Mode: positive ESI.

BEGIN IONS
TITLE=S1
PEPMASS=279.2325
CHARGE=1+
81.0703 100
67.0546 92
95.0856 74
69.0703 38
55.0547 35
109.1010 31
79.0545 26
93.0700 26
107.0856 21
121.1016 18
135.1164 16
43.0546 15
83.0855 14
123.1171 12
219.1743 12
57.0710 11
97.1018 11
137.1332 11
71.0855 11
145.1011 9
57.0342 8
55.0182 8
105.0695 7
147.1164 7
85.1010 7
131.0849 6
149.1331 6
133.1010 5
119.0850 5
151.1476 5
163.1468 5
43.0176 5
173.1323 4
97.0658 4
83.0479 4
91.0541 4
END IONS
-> Composition C18H31O2+; not identified further. Likely class: Fatty Acyls.
Peak formulas, by exact mass: 43.0176 = C2H3O+; 43.0546 = C3H7+; 55.0182 = C3H3O+; 55.0547 = C4H7+; 57.0342 = C3H5O+; 67.0546 = C5H7+; 69.0703 = C5H9+; 71.0855 = C5H11+; 79.0545 = C6H7+; 81.0703 = C6H9+; 83.0855 = C6H11+; 85.1010 = C6H13+; 93.0700 = C7H9+; 95.0856 = C7H11+; 97.1018 = C7H13+; 105.0695 = C8H9+; 107.0856 = C8H11+; 109.1010 = C8H13+; 119.0850 = C9H11+; 121.1016 = C9H13+; 123.1171 = C9H15+; 131.0849 = C10H11+; 133.1010 = C10H13+; 135.1164 = C10H15+; 137.1332 = C10H17+; 145.1011 = C11H13+; 147.1164 = C11H15+; 149.1331 = C11H17+; 151.1476 = C11H19+; 219.1743 = C15H23O+

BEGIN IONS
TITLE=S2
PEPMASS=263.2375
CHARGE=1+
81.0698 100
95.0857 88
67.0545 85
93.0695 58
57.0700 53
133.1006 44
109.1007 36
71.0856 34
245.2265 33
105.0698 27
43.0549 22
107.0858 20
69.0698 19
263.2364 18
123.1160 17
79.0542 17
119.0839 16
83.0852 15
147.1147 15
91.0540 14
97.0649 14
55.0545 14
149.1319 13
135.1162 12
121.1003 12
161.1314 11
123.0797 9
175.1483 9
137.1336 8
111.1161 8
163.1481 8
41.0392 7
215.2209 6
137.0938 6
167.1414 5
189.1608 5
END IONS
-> Composition C18H31O+; not identified further. Likely class: Fatty Acyls.
Peak formulas, by exact mass: 41.0392 = C3H5+; 43.0549 = C3H7+; 55.0545 = C4H7+; 57.0700 = C4H9+; 67.0545 = C5H7+; 69.0698 = C5H9+; 71.0856 = C5H11+; 79.0542 = C6H7+; 81.0698 = C6H9+; 83.0852 = C6H11+; 91.0540 = C7H7+; 93.0695 = C7H9+; 95.0857 = C7H11+; 97.0649 = C6H9O+; 105.0698 = C8H9+; 107.0858 = C8H11+; 109.1007 = C8H13+; 111.1161 = C8H15+; 121.1003 = C9H13+; 123.0797 = C8H11O+; 123.1160 = C9H15+; 133.1006 = C10H13+; 135.1162 = C10H15+; 149.1319 = C11H17+; 161.1314 = C12H17+; 163.1481 = C12H19+; 175.1483 = C13H19+; 245.2265 = C18H29+; 263.2364 = precursor

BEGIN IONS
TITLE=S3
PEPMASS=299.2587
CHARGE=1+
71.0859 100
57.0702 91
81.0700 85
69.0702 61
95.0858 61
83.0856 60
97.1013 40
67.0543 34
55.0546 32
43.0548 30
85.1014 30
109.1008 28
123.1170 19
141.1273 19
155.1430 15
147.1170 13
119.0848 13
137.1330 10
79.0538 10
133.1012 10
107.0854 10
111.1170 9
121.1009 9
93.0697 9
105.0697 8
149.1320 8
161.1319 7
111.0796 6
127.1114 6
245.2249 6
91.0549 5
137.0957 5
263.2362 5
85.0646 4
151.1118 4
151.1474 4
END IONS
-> Ion C18H35O3+, likely [M+H]+ of C18H34O3; structure open. Likely class: Fatty Acyls.
Peak formulas, by exact mass: 43.0548 = C3H7+; 55.0546 = C4H7+; 57.0702 = C4H9+; 67.0543 = C5H7+; 69.0702 = C5H9+; 71.0859 = C5H11+; 79.0538 = C6H7+; 81.0700 = C6H9+; 83.0856 = C6H11+; 85.0646 = C5H9O+; 85.1014 = C6H13+; 91.0549 = C7H7+; 93.0697 = C7H9+; 95.0858 = C7H11+; 97.1013 = C7H13+; 105.0697 = C8H9+; 107.0854 = C8H11+; 109.1008 = C8H13+; 111.0796 = C7H11O+; 111.1170 = C8H15+; 119.0848 = C9H11+; 121.1009 = C9H13+; 123.1170 = C9H15+; 127.1114 = C8H15O+; 133.1012 = C10H13+; 137.0957 = C9H13O+; 137.1330 = C10H17+; 141.1273 = C9H17O+; 147.1170 = C11H15+; 149.1320 = C11H17+; 151.1118 = C10H15O+; 151.1474 = C11H19+; 155.1430 = C10H19O+; 161.1319 = C12H17+; 263.2362 = C18H31O+
Ranked candidates for C18H34O3 [M+H]+: 9-Oxooctadecanoic acid, CCCCCCCCCC(=O)CCCCCCCC(=O)O: 0.46; 10-Oxooctadecanoic acid, CCCCCCCCC(=O)CCCCCCCCC(=O)O: 0.05; FA 18:1+1O, CCCCCCCCC1OC1CCCCCCCC(=O)O: 0.04; none of these: 0.45

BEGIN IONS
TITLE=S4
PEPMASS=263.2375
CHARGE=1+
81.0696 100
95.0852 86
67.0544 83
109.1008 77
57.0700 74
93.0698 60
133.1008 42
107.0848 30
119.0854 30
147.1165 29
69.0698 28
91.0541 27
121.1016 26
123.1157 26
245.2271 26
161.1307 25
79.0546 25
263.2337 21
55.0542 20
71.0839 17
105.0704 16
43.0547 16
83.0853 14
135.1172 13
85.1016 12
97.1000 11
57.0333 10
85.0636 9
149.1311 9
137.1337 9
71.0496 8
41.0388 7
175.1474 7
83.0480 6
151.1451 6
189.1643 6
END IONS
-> Composition C18H31O+; not identified further. Likely class: Fatty Acyls.
Peak formulas, by exact mass: 41.0388 = C3H5+; 43.0547 = C3H7+; 55.0542 = C4H7+; 57.0333 = C3H5O+; 57.0700 = C4H9+; 67.0544 = C5H7+; 69.0698 = C5H9+; 71.0496 = C4H7O+; 79.0546 = C6H7+; 81.0696 = C6H9+; 83.0853 = C6H11+; 85.1016 = C6H13+; 91.0541 = C7H7+; 93.0698 = C7H9+; 95.0852 = C7H11+; 105.0704 = C8H9+; 107.0848 = C8H11+; 109.1008 = C8H13+; 119.0854 = C9H11+; 121.1016 = C9H13+; 133.1008 = C10H13+; 135.1172 = C10H15+; 147.1165 = C11H15+; 175.1474 = C13H19+; 189.1643 = C14H21+; 245.2271 = C18H29+; 263.2337 = precursor

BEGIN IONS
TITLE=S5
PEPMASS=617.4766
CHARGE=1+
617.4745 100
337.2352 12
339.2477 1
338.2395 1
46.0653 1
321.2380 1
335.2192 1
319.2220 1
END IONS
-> Unassigned.

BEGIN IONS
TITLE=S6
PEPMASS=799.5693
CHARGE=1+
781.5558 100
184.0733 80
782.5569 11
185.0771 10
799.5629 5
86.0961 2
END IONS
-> No confident match or formula.

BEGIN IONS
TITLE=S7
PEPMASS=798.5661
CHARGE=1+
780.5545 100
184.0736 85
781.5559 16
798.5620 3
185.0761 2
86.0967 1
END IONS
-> Lipid PC 36:4;O (C44H80NO9P, [M+H]+); chains and positions are not fixed.
Peak formulas, by exact mass: 184.0736 = C5H15NO4P+; 780.5545 = C44H79NO8P+; 798.5620 = precursor

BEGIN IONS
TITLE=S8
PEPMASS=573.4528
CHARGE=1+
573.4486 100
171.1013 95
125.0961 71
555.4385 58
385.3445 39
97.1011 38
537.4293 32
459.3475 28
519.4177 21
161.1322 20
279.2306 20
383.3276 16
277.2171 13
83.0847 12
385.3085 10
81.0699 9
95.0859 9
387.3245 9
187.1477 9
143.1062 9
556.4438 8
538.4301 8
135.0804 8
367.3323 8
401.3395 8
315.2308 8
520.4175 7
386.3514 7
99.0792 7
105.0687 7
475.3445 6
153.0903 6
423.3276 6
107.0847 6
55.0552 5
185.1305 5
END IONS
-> Ion formula probably C36H61O5+.
Peak formulas, by exact mass: 81.0699 = C6H9+; 83.0847 = C6H11+; 95.0859 = C7H11+; 97.1011 = C7H13+; 107.0847 = C8H11+; 125.0961 = C8H13O+; 135.0804 = C9H11O+; 143.1062 = C8H15O2+; 153.0903 = C9H13O2+; 161.1322 = C12H17+; 171.1013 = C9H15O3+; 187.1477 = C14H19+; 277.2171 = C18H29O2+; 279.2306 = C18H31O2+; 315.2308 = C21H31O2+; 385.3085 = C26H41O2+; 385.3445 = C27H45O+; 387.3245 = C26H43O2+; 401.3395 = C27H45O2+; 459.3475 = C29H47O4+; 519.4177 = C36H55O2+; 537.4293 = C36H57O3+; 555.4385 = C36H59O4+; 573.4486 = precursor

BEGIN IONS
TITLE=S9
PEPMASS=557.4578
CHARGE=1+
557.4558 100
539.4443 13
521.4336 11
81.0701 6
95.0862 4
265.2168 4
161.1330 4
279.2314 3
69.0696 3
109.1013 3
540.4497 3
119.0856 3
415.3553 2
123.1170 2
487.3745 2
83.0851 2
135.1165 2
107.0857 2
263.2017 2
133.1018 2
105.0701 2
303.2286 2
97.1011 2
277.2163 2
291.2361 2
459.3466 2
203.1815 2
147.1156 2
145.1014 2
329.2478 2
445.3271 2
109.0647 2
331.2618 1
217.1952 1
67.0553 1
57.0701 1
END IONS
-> Ion formula probably C36H61O4+.
Peak formulas, by exact mass: 57.0701 = C4H9+; 69.0696 = C5H9+; 81.0701 = C6H9+; 83.0851 = C6H11+; 95.0862 = C7H11+; 97.1011 = C7H13+; 105.0701 = C8H9+; 107.0857 = C8H11+; 109.0647 = C7H9O+; 109.1013 = C8H13+; 119.0856 = C9H11+; 123.1170 = C9H15+; 133.1018 = C10H13+; 135.1165 = C10H15+; 145.1014 = C11H13+; 161.1330 = C12H17+; 217.1952 = C16H25+; 265.2168 = C17H29O2+; 277.2163 = C18H29O2+; 279.2314 = C18H31O2+; 329.2478 = C22H33O2+; 331.2618 = C22H35O2+; 415.3553 = C28H47O2+; 459.3466 = C29H47O4+; 521.4336 = C36H57O2+; 539.4443 = C36H59O3+; 557.4558 = precursor

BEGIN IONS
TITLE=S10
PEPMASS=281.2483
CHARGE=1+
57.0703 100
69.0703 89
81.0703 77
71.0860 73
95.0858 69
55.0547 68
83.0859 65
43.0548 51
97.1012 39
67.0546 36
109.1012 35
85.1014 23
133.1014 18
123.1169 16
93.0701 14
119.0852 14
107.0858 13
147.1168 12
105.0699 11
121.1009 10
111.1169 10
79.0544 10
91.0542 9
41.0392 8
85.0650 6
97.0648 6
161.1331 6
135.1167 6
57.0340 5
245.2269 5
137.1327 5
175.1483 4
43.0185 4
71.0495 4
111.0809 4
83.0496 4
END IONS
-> Composition C18H33O2+; not identified further. Likely class: Fatty Acyls.
Peak formulas, by exact mass: 41.0392 = C3H5+; 43.0185 = C2H3O+; 43.0548 = C3H7+; 55.0547 = C4H7+; 57.0340 = C3H5O+; 57.0703 = C4H9+; 67.0546 = C5H7+; 69.0703 = C5H9+; 71.0495 = C4H7O+; 71.0860 = C5H11+; 79.0544 = C6H7+; 81.0703 = C6H9+; 83.0496 = C5H7O+; 83.0859 = C6H11+; 85.0650 = C5H9O+; 85.1014 = C6H13+; 91.0542 = C7H7+; 93.0701 = C7H9+; 95.0858 = C7H11+; 97.0648 = C6H9O+; 97.1012 = C7H13+; 105.0699 = C8H9+; 107.0858 = C8H11+; 109.1012 = C8H13+; 111.0809 = C7H11O+; 111.1169 = C8H15+; 119.0852 = C9H11+; 121.1009 = C9H13+; 123.1169 = C9H15+; 133.1014 = C10H13+; 135.1167 = C10H15+; 137.1327 = C10H17+; 147.1168 = C11H15+; 245.2269 = C18H29+
Ranked candidates for C18H34O3 [M+H-H2O]+: 10-Oxooctadecanoic acid, CCCCCCCCC(=O)CCCCCCCCC(=O)O: 0.30; FA 18:1+1O, CCCCCCCCC1OC1CCCCCCCC(=O)O: 0.03; none of these: 0.67

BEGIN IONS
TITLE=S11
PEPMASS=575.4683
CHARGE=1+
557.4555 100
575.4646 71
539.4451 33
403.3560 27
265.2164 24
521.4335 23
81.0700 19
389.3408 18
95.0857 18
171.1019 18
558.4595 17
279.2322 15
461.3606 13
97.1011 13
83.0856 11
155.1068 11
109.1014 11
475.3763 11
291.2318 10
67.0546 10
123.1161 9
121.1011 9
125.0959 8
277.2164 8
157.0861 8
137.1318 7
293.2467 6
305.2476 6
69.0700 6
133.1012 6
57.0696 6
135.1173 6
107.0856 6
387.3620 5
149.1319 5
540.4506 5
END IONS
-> Composition C36H63O5+; not identified further.
Peak formulas, by exact mass: 57.0696 = C4H9+; 67.0546 = C5H7+; 69.0700 = C5H9+; 81.0700 = C6H9+; 83.0856 = C6H11+; 95.0857 = C7H11+; 97.1011 = C7H13+; 107.0856 = C8H11+; 109.1014 = C8H13+; 121.1011 = C9H13+; 123.1161 = C9H15+; 125.0959 = C8H13O+; 133.1012 = C10H13+; 135.1173 = C10H15+; 137.1318 = C10H17+; 149.1319 = C11H17+; 155.1068 = C9H15O2+; 157.0861 = C8H13O3+; 171.1019 = C9H15O3+; 265.2164 = C17H29O2+; 277.2164 = C18H29O2+; 279.2322 = C18H31O2+; 291.2318 = C19H31O2+; 293.2467 = C19H33O2+; 305.2476 = C20H33O2+; 387.3620 = C27H47O+; 389.3408 = C26H45O2+; 403.3560 = C27H47O2+; 461.3606 = C29H49O4+; 475.3763 = C30H51O4+; 521.4335 = C36H57O2+; 539.4451 = C36H59O3+; 557.4555 = C36H61O4+; 575.4646 = precursor

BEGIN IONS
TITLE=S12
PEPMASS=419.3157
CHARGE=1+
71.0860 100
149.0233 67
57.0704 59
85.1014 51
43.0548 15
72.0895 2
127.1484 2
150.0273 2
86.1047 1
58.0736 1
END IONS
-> C26H42O4, seen as [M+H]+. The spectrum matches Bis(3,5,5-trimethylhexyl) phthalate, CC(CCOC(=O)c1ccccc1C(=O)OCCC(C)CC(C)(C)C)CC(C)(C)C (MSI level 2). The isomer Maxacalcitol (C=C1C(=CC=C2CCCC3(C)C2CCC3C(C)OCCC(C)(C)O)CC(O)CC1O) fits about as well.
Peak formulas, by exact mass: 43.0548 = C3H7+; 57.0704 = C4H9+; 71.0860 = C5H11+; 85.1014 = C6H13+; 127.1484 = C9H19+; 149.0233 = C8H5O3+

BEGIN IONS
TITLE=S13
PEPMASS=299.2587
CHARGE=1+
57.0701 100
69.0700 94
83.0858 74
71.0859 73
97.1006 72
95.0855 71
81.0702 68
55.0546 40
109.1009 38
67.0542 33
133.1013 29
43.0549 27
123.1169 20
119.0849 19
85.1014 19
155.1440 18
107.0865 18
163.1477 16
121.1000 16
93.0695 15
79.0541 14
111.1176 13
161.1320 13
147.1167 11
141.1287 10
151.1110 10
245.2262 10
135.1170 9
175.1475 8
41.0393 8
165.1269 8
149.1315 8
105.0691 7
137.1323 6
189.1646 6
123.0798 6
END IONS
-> Composition C18H35O3+; not identified further. Likely class: Fatty Acyls.
Peak formulas, by exact mass: 41.0393 = C3H5+; 43.0549 = C3H7+; 55.0546 = C4H7+; 57.0701 = C4H9+; 67.0542 = C5H7+; 69.0700 = C5H9+; 71.0859 = C5H11+; 79.0541 = C6H7+; 81.0702 = C6H9+; 83.0858 = C6H11+; 85.1014 = C6H13+; 93.0695 = C7H9+; 95.0855 = C7H11+; 97.1006 = C7H13+; 105.0691 = C8H9+; 109.1009 = C8H13+; 111.1176 = C8H15+; 119.0849 = C9H11+; 123.0798 = C8H11O+; 123.1169 = C9H15+; 133.1013 = C10H13+; 135.1170 = C10H15+; 137.1323 = C10H17+; 147.1167 = C11H15+; 149.1315 = C11H17+; 151.1110 = C10H15O+; 161.1320 = C12H17+; 163.1477 = C12H19+; 245.2262 = C18H29+

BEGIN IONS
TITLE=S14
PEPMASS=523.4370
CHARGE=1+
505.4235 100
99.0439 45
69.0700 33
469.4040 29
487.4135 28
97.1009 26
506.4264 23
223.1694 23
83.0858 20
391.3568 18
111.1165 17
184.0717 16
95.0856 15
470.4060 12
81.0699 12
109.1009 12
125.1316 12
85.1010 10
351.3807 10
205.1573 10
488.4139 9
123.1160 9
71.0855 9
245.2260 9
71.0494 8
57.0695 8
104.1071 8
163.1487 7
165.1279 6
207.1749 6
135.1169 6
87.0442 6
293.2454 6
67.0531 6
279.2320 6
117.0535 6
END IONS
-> Ion formula probably C32H59O5+.
Peak formulas, by exact mass: 57.0695 = C4H9+; 69.0700 = C5H9+; 71.0494 = C4H7O+; 71.0855 = C5H11+; 81.0699 = C6H9+; 83.0858 = C6H11+; 85.1010 = C6H13+; 87.0442 = C4H7O2+; 95.0856 = C7H11+; 97.1009 = C7H13+; 99.0439 = C5H7O2+; 109.1009 = C8H13+; 111.1165 = C8H15+; 117.0535 = C5H9O3+; 123.1160 = C9H15+; 125.1316 = C9H17+; 135.1169 = C10H15+; 163.1487 = C12H19+; 165.1279 = C11H17O+; 207.1749 = C14H23O+; 223.1694 = C14H23O2+; 245.2260 = C18H29+; 279.2320 = C18H31O2+; 391.3568 = C26H47O2+; 469.4040 = C32H53O2+; 487.4135 = C32H55O3+; 505.4235 = C32H57O4+

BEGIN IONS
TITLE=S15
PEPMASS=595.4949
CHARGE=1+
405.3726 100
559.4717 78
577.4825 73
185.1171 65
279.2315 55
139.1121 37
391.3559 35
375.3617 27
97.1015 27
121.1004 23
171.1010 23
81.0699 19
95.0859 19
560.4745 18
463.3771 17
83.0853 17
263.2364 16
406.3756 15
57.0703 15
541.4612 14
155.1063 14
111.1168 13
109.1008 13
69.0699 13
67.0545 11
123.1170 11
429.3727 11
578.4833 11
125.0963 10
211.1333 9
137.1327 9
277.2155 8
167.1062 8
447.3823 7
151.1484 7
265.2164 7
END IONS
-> Ion formula probably C36H67O6+.
Peak formulas, by exact mass: 57.0703 = C4H9+; 67.0545 = C5H7+; 69.0699 = C5H9+; 81.0699 = C6H9+; 83.0853 = C6H11+; 95.0859 = C7H11+; 97.1015 = C7H13+; 109.1008 = C8H13+; 111.1168 = C8H15+; 121.1004 = C9H13+; 123.1170 = C9H15+; 125.0963 = C8H13O+; 137.1327 = C10H17+; 139.1121 = C9H15O+; 151.1484 = C11H19+; 155.1063 = C9H15O2+; 167.1062 = C10H15O2+; 171.1010 = C9H15O3+; 185.1171 = C10H17O3+; 211.1333 = C12H19O3+; 263.2364 = C18H31O+; 265.2164 = C17H29O2+; 277.2155 = C18H29O2+; 279.2315 = C18H31O2+; 375.3617 = C26H47O+; 391.3559 = C26H47O2+; 405.3726 = C27H49O2+; 447.3823 = C29H51O3+; 463.3771 = C29H51O4+; 541.4612 = C36H61O3+; 559.4717 = C36H63O4+; 577.4825 = C36H65O5+

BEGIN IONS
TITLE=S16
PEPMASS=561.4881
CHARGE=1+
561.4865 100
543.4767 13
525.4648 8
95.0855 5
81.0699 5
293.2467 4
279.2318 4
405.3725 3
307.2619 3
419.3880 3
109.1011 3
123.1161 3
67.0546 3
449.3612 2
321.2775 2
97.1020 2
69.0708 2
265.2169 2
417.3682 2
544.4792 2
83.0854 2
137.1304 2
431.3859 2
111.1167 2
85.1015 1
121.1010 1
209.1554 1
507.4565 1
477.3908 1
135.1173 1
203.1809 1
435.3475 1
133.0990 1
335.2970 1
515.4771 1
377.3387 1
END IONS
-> Composition C36H65O4+; not identified further. Likely class: Fatty Acyls.
Peak formulas, by exact mass: 67.0546 = C5H7+; 81.0699 = C6H9+; 83.0854 = C6H11+; 85.1015 = C6H13+; 95.0855 = C7H11+; 97.1020 = C7H13+; 109.1011 = C8H13+; 111.1167 = C8H15+; 121.1010 = C9H13+; 123.1161 = C9H15+; 135.1173 = C10H15+; 265.2169 = C17H29O2+; 279.2318 = C18H31O2+; 293.2467 = C19H33O2+; 307.2619 = C20H35O2+; 321.2775 = C21H37O2+; 405.3725 = C27H49O2+; 419.3880 = C28H51O2+; 431.3859 = C29H51O2+; 435.3475 = C27H47O4+; 449.3612 = C28H49O4+; 507.4565 = C36H59O+; 525.4648 = C36H61O2+; 543.4767 = C36H63O3+; 561.4865 = precursor

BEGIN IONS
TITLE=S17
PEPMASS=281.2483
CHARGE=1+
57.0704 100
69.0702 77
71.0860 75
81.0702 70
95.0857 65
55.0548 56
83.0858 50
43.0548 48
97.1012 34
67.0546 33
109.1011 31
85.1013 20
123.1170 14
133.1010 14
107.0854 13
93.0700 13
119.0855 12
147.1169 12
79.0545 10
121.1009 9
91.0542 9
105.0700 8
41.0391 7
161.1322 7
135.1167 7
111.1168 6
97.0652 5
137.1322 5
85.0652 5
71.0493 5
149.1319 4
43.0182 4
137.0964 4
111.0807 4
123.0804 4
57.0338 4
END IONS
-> Composition C18H33O2+; not identified further. Likely class: Fatty Acyls.
Peak formulas, by exact mass: 41.0391 = C3H5+; 43.0182 = C2H3O+; 43.0548 = C3H7+; 55.0548 = C4H7+; 57.0704 = C4H9+; 67.0546 = C5H7+; 69.0702 = C5H9+; 71.0493 = C4H7O+; 71.0860 = C5H11+; 79.0545 = C6H7+; 81.0702 = C6H9+; 83.0858 = C6H11+; 85.0652 = C5H9O+; 85.1013 = C6H13+; 91.0542 = C7H7+; 93.0700 = C7H9+; 95.0857 = C7H11+; 97.0652 = C6H9O+; 97.1012 = C7H13+; 105.0700 = C8H9+; 107.0854 = C8H11+; 109.1011 = C8H13+; 111.1168 = C8H15+; 119.0855 = C9H11+; 121.1009 = C9H13+; 123.1170 = C9H15+; 133.1010 = C10H13+; 135.1167 = C10H15+; 137.1322 = C10H17+; 147.1169 = C11H15+; 149.1319 = C11H17+
Ranked candidates for C18H34O3 [M+H-H2O]+: 10-Oxooctadecanoic acid, CCCCCCCCC(=O)CCCCCCCCC(=O)O: 0.30; FA 18:1+1O, CCCCCCCCC1OC1CCCCCCCC(=O)O: 0.03; none of these: 0.67

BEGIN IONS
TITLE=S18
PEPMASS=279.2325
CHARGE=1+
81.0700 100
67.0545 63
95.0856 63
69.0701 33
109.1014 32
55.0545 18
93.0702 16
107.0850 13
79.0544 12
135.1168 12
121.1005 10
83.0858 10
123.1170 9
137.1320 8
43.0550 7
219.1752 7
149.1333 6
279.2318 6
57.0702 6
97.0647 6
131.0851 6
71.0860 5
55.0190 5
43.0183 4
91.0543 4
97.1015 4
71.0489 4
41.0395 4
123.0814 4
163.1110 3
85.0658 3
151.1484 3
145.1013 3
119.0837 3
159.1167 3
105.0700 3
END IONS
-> Composition C18H31O2+; not identified further. Likely class: Fatty Acyls.
Peak formulas, by exact mass: 43.0183 = C2H3O+; 43.0550 = C3H7+; 55.0545 = C4H7+; 57.0702 = C4H9+; 67.0545 = C5H7+; 69.0701 = C5H9+; 71.0489 = C4H7O+; 71.0860 = C5H11+; 79.0544 = C6H7+; 81.0700 = C6H9+; 83.0858 = C6H11+; 91.0543 = C7H7+; 93.0702 = C7H9+; 95.0856 = C7H11+; 97.0647 = C6H9O+; 97.1015 = C7H13+; 107.0850 = C8H11+; 109.1014 = C8H13+; 121.1005 = C9H13+; 123.1170 = C9H15+; 131.0851 = C10H11+; 135.1168 = C10H15+; 137.1320 = C10H17+; 149.1333 = C11H17+; 279.2318 = precursor

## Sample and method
Organism: Homo sapiens
MS platform: 6545 Q-TOF LC/MS
Sample: dose: 40 uL injection
Data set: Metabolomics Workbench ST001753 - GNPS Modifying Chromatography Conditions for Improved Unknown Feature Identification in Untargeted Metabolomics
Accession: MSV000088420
